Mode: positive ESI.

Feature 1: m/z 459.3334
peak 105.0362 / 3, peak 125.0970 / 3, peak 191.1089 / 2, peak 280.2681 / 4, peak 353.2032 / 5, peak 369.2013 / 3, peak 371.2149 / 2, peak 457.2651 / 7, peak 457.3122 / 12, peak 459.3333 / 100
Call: Unassigned. tR 5.6 min.

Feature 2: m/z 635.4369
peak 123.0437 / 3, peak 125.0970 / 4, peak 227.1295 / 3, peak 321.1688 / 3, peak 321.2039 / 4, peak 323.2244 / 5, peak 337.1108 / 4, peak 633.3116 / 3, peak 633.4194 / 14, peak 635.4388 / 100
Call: No confident match or formula. tR 5.7 min.

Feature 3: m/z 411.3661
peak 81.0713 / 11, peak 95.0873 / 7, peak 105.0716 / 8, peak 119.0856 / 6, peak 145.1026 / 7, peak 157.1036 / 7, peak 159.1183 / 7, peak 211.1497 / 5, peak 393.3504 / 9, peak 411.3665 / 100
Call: Best ion formula, uncertain: C29H47O+. Class: Steroids and steroid derivatives. tR 8.0 min.
Peaks:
  411.3665: C29H47O+ precursor
  393.3504: C29H45+
  211.1497: C16H19+
  159.1183: C12H15+
  157.1036: C12H13+
  145.1026: C11H13+
  119.0856: C9H11+
  105.0716: C8H9+
  95.0873: C7H11+
  81.0713: C6H9+

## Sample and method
Species: Homo sapiens
Acquired on: maXis
Preparation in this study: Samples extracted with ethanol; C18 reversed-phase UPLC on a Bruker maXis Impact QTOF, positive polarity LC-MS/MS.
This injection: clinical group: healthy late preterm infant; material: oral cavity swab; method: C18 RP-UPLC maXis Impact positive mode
